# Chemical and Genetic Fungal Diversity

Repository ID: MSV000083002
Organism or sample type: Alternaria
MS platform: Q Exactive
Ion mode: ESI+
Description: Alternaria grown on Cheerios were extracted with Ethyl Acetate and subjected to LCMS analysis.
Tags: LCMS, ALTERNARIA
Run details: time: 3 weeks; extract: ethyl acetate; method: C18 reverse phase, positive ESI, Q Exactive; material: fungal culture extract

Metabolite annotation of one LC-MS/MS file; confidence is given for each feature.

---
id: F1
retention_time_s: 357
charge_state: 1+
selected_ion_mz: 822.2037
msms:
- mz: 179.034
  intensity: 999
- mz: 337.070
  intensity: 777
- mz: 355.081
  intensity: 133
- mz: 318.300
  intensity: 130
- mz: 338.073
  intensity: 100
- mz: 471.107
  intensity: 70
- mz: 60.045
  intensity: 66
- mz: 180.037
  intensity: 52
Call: No annotation.

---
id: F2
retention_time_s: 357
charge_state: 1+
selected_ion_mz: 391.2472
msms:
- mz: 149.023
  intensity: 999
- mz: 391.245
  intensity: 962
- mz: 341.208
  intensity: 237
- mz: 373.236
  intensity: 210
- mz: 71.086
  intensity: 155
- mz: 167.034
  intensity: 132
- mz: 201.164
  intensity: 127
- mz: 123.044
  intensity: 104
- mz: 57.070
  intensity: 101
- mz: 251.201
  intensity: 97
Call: Composition C23H35O5+; not identified further. Confidence 0.96.
Assigned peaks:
57.070 C4H9+
71.086 C5H11+
123.044 C7H7O2+
149.023 C8H5O3+
167.034 C8H7O4+
201.164 C15H21+
251.201 C16H27O2+
391.245 C23H35O5+ (precursor)

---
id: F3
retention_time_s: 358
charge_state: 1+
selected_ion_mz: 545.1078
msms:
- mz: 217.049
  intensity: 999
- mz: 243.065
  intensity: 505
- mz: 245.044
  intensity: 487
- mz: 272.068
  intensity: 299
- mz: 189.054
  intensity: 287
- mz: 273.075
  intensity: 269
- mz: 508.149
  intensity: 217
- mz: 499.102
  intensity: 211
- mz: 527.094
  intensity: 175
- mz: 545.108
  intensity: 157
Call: Likely formula C29H20O11 ([M+H]+, ion C29H21O11+). Confidence 0.93.
Assigned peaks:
189.054 C11H9O3+
217.049 C12H9O4+
243.065 C14H11O4+
245.044 C13H9O5+
272.068 C15H12O5+•
273.075 C15H13O5+
499.102 C28H19O9+ (loss of CH2O2)
545.108 C29H21O11+ (precursor)

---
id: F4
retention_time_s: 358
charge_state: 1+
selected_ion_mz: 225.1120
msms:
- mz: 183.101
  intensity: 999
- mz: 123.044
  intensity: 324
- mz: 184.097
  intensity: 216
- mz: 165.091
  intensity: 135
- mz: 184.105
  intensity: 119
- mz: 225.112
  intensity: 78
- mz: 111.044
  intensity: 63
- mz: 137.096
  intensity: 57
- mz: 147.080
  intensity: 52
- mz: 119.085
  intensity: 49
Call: Likely formula C12H16O4 ([M+H]+, ion C12H17O4+). Confidence 0.95.
Assigned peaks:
111.044 C6H7O2+
119.085 C9H11+
123.044 C7H7O2+
137.096 C9H13O+ (loss of C3H4O3)
147.080 C10H11O+ (loss of C2H6O3)
165.091 C10H13O2+ (loss of C2H4O2)
183.101 C10H15O3+ (loss of C2H2O)
225.112 C12H17O4+ (precursor)

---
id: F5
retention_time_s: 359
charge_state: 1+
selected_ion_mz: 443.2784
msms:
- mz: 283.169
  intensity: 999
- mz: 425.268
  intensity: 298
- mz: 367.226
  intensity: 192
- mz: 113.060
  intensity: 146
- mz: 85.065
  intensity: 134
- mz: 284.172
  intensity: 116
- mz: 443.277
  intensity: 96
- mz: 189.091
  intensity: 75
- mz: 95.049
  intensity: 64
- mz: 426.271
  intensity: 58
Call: Composition C27H39O5+; not identified further. Confidence 1.00.
Assigned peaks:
85.065 C5H9O+
95.049 C6H7O+
113.060 C6H9O2+
189.091 C12H13O2+
283.169 C19H23O2+
367.226 C24H31O3+ (loss of C3H8O2)
425.268 C27H37O4+ (loss of H2O)
443.277 C27H39O5+ (precursor)
